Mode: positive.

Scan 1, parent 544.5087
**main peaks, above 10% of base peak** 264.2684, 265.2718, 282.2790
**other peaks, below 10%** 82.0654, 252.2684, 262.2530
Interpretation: Main product ions: 282.2790 C18H36NO+, 264.2684 C18H34N+, 262.2530 C18H32N+, 252.2684 C17H34N+. [M+H-H2O]+ of Cer 18:1;O2/18:2, C36H67NO3 (rule-based lipid annotation). It comes off at 6.5 min.

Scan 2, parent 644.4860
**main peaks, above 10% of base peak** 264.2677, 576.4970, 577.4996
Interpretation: Unassigned. It comes off at 6.6 min.

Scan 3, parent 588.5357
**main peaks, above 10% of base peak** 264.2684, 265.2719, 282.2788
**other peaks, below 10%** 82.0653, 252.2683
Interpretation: C38H70NO3+; most likely C38H69NO3 as [M+H]+. No structure assigned. Likely class: Sphingolipids. It comes off at 6.6 min.

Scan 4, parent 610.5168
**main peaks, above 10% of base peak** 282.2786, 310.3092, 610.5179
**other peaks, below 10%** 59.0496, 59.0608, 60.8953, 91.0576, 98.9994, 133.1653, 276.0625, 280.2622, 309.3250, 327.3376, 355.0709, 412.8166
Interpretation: [M+Na]+ of Cer 38:4;O2, C38H69NO3. Another ion of the same compound would help confirm this. It comes off at 6.6 min.

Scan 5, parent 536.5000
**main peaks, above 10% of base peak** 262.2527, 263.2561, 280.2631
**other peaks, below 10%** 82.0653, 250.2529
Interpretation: Peaks explained: 280.2631 C18H34NO+, 262.2527 C18H32N+, 250.2529 C17H32N+. C34H66NO3+; most likely C34H65NO3 as [M+H]+. No structure assigned. Likely class: Sphingolipids. It comes off at 6.4 min.

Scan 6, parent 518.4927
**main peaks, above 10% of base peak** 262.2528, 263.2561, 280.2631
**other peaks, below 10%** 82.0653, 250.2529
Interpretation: Composition C34H64NO2+; not identified further. It comes off at 6.4 min.

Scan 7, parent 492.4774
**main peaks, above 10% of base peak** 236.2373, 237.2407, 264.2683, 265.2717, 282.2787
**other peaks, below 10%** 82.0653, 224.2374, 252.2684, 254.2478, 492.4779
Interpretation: Peaks explained: 264.2683 C18H34N+, 236.2373 C16H30N+. Composition C32H62NO2+; not identified further. It comes off at 6.4 min.

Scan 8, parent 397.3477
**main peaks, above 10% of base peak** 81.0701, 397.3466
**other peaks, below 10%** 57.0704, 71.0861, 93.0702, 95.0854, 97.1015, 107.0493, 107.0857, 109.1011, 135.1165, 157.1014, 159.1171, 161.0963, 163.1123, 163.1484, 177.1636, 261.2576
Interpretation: Main product ions: 261.2576 C19H33+, 135.1165 C10H15+, 95.0854 C7H11+, 81.0701 C6H9+. C28H45O+; most likely C28H44O as [M+H]+. No structure assigned. Likely class: Steroids and steroid derivatives. It comes off at 6.5 min.
Candidates for C28H44O [M+H]+, with the chance of each: campesta-3,5-dien-7-one, CC(C)C(C)CCC(C)C1CCC2C3C(=O)C=C4C=CCCC4(C)C3CCC12C: 0.10; something else: 0.90

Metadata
Species: Homo sapiens
Acquired on: Q Exactive
This injection: extract: ethanol-water (9:1); method: C18 reverse phase, positive ESI, Q Exactive; material: feces
Keywords: SEED, untargeted metabolomics, fecal
MassIVE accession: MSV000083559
